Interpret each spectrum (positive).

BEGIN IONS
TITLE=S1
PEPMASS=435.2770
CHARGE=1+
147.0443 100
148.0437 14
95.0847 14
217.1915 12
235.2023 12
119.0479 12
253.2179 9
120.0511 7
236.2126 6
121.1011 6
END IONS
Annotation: Likely formula C25H38O6 ([M+H]+, ion C25H39O6+). RT 4.8 min.

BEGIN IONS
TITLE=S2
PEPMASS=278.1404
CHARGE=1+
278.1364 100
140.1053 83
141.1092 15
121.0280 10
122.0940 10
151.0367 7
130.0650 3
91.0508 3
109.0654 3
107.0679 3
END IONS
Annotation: Likely formula C15H19NO4 ([M+H]+, ion C15H20NO4+). Class: Benzene and substituted derivatives. RT 1.5 min.

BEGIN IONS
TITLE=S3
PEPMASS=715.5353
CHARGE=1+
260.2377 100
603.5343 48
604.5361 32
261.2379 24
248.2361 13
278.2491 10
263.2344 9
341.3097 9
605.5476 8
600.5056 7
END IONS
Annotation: The ion is C40H75O10+. Another ion of the same compound would help confirm this. RT 7.8 min.

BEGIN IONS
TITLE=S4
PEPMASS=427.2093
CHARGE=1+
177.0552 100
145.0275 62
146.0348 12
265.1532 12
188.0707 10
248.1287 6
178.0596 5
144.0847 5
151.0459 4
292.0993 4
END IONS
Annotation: Likely formula C20H30N2O8 ([M+H]+, ion C20H31N2O8+). Class: Cinnamic acids and derivatives. RT 1.2 min.
Possible structures for C20H30N2O8 [M+H]+ (probability): COc1cc(C=CC(=O)NCCCCNCC(=O)C(O)C(O)C(O)CO)ccc1O (in silico): 21% | other: 79%

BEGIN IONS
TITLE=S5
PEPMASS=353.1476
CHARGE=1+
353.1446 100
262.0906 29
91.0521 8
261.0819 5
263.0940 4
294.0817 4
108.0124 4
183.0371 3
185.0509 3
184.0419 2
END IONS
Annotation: Benzyltriphenylphosphonium, c1ccc(C[P+](c2ccccc2)(c2ccccc2)c2ccccc2)cc1; C25H22P, [M]+. No standard was run. Class: Benzene and substituted derivatives. RT 3.9 min.
Possible structures for C25H22P [M]+ (probability): Benzyltriphenylphosphonium, c1ccc(C[P+](c2ccccc2)(c2ccccc2)c2ccccc2)cc1: 91% | other: 9%

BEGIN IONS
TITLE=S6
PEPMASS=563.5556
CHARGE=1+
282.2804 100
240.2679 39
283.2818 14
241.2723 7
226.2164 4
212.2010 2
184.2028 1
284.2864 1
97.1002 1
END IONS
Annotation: The ion is C36H71N2O2+. RT 6.8 min.

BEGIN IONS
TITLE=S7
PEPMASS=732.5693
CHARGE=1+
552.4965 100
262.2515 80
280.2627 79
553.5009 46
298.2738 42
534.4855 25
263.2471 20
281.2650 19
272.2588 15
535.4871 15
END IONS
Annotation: Likely formula C40H77NO10 ([M+H]+, ion C40H78NO10+). Class: Sphingolipids. RT 7.8 min.

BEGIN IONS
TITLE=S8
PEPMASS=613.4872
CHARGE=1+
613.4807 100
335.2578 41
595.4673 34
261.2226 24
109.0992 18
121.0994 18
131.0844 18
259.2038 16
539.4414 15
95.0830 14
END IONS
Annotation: Likely formula C39H64O5 ([M+H]+, ion C39H65O5+). Class: Glycerolipids. RT 7.8 min.

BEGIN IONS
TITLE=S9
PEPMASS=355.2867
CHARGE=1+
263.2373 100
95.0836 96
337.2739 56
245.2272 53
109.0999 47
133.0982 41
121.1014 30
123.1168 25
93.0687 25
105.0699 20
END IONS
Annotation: Likely formula C21H38O4 ([M+H]+, ion C21H39O4+). Class: Fatty Acyls. RT 6.3 min.

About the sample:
Organisms in the study include: Solanum lycopersicum, Capsicum annuum, Solanum umbelliferum
Mass spectrometer: micrOTOF-Q II
Material: fruit
Extract: ethyl acetate:methanol:water 2:2:1
Fruit state: green
Study: 3D Nightshades MTQ
Tags: Plant, Metabolomics, Untargeted Metabolomics, GNPS, Nightshade
Accession: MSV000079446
